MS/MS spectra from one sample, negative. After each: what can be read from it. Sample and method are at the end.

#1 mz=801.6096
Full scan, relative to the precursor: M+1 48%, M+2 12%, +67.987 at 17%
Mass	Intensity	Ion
103.977	4
129.028	5
168.042	20	C4H11NO4P-
188.080	6
312.845	7
411.047	8
423.105	8
640.020	8
705.370	7
715.978	7
741.589	100	C42H82N2O6P- (loss of C2H4O2)
What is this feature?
Lipid: SM 38:2;O2 (C43H85N2O6P, [M+HCOO]-). Only the total of carbons and double bonds is known. tR 448 s. Collision energy 35.

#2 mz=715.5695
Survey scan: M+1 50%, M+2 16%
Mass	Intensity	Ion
282.126	38
348.339	41
529.364	46	C29H54O6P- (loss of C11H26N2)
715.576	100	precursor
Annotation?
Ion formula C40H80N2O6P-; adduct and structure open. Another ion of the same compound would help confirm this. Estimated probability 0.93. tR 449 s. Collision energy 35.

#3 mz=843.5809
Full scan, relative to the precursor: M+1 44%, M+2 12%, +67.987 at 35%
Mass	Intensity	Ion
97.901	2
104.954	2
112.985	100	C2H2NaO4-
120.120	2
161.827	2
168.042	4
170.855	3
256.848	3
364.308	3
572.781	4
715.574	65
827.840	3
Which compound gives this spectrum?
Ion formula C43H85N2NaO10P-; adduct and structure open. Another ion of the same compound would help confirm this. Estimated probability 0.94. tR 451 s. Collision energy 35.

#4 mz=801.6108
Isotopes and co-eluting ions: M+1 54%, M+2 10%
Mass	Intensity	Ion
89.955	1
116.085	2
158.899	3
168.042	15	C4H11NO4P-
247.246	2
298.177	3
314.234	3
327.971	3
395.654	3
529.906	4
684.960	3
693.879	4
741.589	100	C42H82N2O6P- (loss of C2H4O2)
801.611	5	precursor
Identity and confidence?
Fragments are those of a sphingomyelin. Mass fits SM 38:2;O2, C43H85N2O6P, as [M+HCOO]-. tR 451 s. Collision energy 35.

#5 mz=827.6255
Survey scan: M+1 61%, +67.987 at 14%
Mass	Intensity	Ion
96.959	7
96.969	2
106.008	1
116.892	2
152.171	2
168.042	12	C4H11NO4P-
172.048	2
182.943	2
201.869	2
545.299	2
767.604	100	C44H84N2O6P- (loss of C2H4O2)
Which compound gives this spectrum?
Fragments are those of a sphingomyelin. Mass fits SM 40:3;O2, C45H87N2O6P, as [M+HCOO]-. Sum composition; the individual chains are not resolved. tR 451 s. Collision energy 35.

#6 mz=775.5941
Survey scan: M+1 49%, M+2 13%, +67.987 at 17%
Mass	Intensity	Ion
168.042	15	C4H11NO4P-
715.572	100	C40H80N2O6P- (loss of C2H4O2)
775.596	1	precursor
What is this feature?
Lipid SM 36:1;O2 (C41H83N2O6P, [M+HCOO]-); chains and positions are not fixed. Estimated probability 0.96. tR 453 s. Collision energy 35.

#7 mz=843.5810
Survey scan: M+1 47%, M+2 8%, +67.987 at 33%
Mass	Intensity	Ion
104.928	12
112.985	100	C2H2NaO4-
114.862	12
200.929	19
253.813	15
300.326	17	C19H42NO-
300.995	17
301.861	17
321.804	16
499.693	20
574.191	19
588.692	18
632.348	18	C29H56NNaO10P-
715.573	61
Identity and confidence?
Ion formula C43H85N2NaO10P-; adduct and structure open. Another ion of the same compound would help confirm this. Estimated probability 0.91. tR 454 s. Collision energy 35.

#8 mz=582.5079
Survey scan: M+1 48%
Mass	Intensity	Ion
125.974	3
138.182	3
174.955	21
237.221	14	C16H29O-
242.942	9
254.248	5	C16H32NO-
280.263	25	C18H34NO-
310.930	7
338.311	3
364.316	4
394.780	4
440.272	4
452.339	3
488.482	6	C33H62NO- (loss of C2H6O4)
506.493	5	C33H64NO2- (loss of C2H4O3)
536.503	100	C34H66NO3- (loss of CH2O2)
What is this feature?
Ion formula C35H68NO5-; adduct and structure open. Estimated probability 1.00. tR 455 s. Collision energy 35.

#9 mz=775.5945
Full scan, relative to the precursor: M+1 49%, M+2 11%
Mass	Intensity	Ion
104.853	1
118.958	1
119.073	1
163.056	2
168.042	15	C4H11NO4P-
202.145	2
285.685	2
295.138	2
346.225	3
369.457	2
453.935	2
457.239	3
460.691	2
546.402	2
597.383	4
715.573	100	C40H80N2O6P- (loss of C2H4O2)
729.481	6
Annotation?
Lipid: SM 36:1;O2 (C41H83N2O6P, [M+HCOO]-). tR 457 s. Collision energy 35.

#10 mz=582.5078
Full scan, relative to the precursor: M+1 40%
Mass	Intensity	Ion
167.859	4
174.955	19
190.088	3
217.880	4
237.221	11	C16H29O-
242.943	7
270.875	4
280.264	20	C18H34NO-
310.930	6
506.491	6	C33H64NO2- (loss of C2H4O3)
536.503	100	C34H66NO3- (loss of CH2O2)
Best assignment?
Ion formula C35H68NO5-; adduct and structure open. Likely class: Sphingolipids. Estimated probability 1.00. tR 458 s. Collision energy 35.

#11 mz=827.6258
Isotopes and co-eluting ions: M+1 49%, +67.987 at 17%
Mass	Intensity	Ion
104.876	1
104.880	2
116.066	2
119.123	2
136.113	2
166.058	2
168.042	12	C4H11NO4P-
183.136	2
210.774	2
281.249	2
422.034	3
497.372	3
767.604	100	C44H84N2O6P- (loss of C2H4O2)
778.347	3
Best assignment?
[M+HCOO]- of SM 40:3;O2, C45H87N2O6P (rule-based lipid annotation). tR 458 s. Collision energy 35.

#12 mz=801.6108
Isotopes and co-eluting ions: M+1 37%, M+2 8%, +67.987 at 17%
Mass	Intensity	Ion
103.915	2
122.118	2
126.035	2
168.042	11	C4H11NO4P-
186.207	4
213.066	3
257.107	3
342.148	3
486.313	4
522.568	4
667.098	3
679.026	4
741.589	100	C42H82N2O6P- (loss of C2H4O2)
What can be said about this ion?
sphingomyelin; SM 38:2;O2; C43H85N2O6P; [M+HCOO]-. Sum composition; the individual chains are not resolved. tR 461 s. Collision energy 35.

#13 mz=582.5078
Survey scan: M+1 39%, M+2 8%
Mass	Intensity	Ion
237.221	12	C16H29O-
254.248	4	C16H32NO-
255.231	3
263.237	4	C18H31O-
266.247	1
280.263	24	C18H34NO-
296.258	3
488.482	4
504.476	4
506.492	5	C33H64NO2- (loss of C2H4O3)
536.502	100	C34H66NO3- (loss of CH2O2)
What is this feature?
Ion formula C35H68NO5-; adduct and structure open. Estimated probability 1.00. tR 462 s. Collision energy 35.

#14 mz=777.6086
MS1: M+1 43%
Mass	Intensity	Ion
152.199	1
168.042	15	C4H11NO4P-
192.913	1
205.185	1
205.821	1
447.338	1
667.033	1
717.588	100	C40H82N2O6P- (loss of C2H4O2)
717.664	2
Best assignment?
[M+HCOO]- of SM 36:0;O2, C41H85N2O6P (rule-based lipid annotation). Sum composition; the individual chains are not resolved. tR 464 s. Collision energy 35.

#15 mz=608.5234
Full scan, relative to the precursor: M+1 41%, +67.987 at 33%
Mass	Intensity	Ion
95.939	3
112.910	2
177.132	3
184.214	3
261.222	5	C18H29O-
263.236	8	C18H31O-
265.252	3
282.279	3
306.279	11	C20H36NO-
308.294	17	C20H38NO-
401.817	3
493.187	3
514.496	5	C35H64NO- (loss of C2H6O4)
532.506	4	C35H66NO2- (loss of C2H4O3)
545.450	3
562.518	100	C36H68NO3- (loss of CH2O2)
Best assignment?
Ion formula C37H70NO5-; adduct and structure open. Estimated probability 1.00. tR 468 s. Collision energy 35.

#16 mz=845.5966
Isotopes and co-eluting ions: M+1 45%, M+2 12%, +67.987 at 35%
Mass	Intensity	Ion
100.868	6
112.985	100	C2H2NaO4-
121.029	8	C7H5O2-
126.949	8
140.017	9
178.988	10
198.856	11
211.768	10
217.870	11
243.273	11
270.172	11
506.556	14
717.590	51
Annotation?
Ion formula C43H87N2NaO10P-; adduct and structure open. Another ion of the same compound would help confirm this. Estimated probability 0.95. tR 469 s. Collision energy 35.

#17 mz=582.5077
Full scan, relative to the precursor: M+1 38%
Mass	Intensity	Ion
98.998	2
160.925	2
237.221	15	C16H29O-
254.247	3
255.231	3
263.237	4	C18H31O-
266.247	2
280.263	31	C18H34NO-
296.258	2
414.376	2
488.483	3
495.556	2
504.478	3
506.492	5	C33H64NO2- (loss of C2H4O3)
534.889	2
536.503	100	C34H66NO3- (loss of CH2O2)
551.039	2
Annotation?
Ion formula C35H68NO5-; adduct and structure open. Likely class: Sphingolipids. Estimated probability 1.00. tR 470 s. Collision energy 35.

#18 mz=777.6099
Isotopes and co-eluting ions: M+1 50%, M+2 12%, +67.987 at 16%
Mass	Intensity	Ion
168.042	15	C4H11NO4P-
717.588	100	C40H82N2O6P- (loss of C2H4O2)
777.604	1	precursor
Best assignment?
Lipid SM 36:0;O2 (C41H85N2O6P, [M+HCOO]-); chains and positions are not fixed. Estimated probability 0.96. tR 471 s. Collision energy 35.

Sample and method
Sample origin: Homo sapiens
MS platform: Obitrap ID-X Tribrid
Time: 2-10 days (fresh, pre-placement)
Material: tibial bone
Decomposition stage: Fresh
Clinical group: deceased body donor
Method: HILIC, negative ESI, metabolomics
Project: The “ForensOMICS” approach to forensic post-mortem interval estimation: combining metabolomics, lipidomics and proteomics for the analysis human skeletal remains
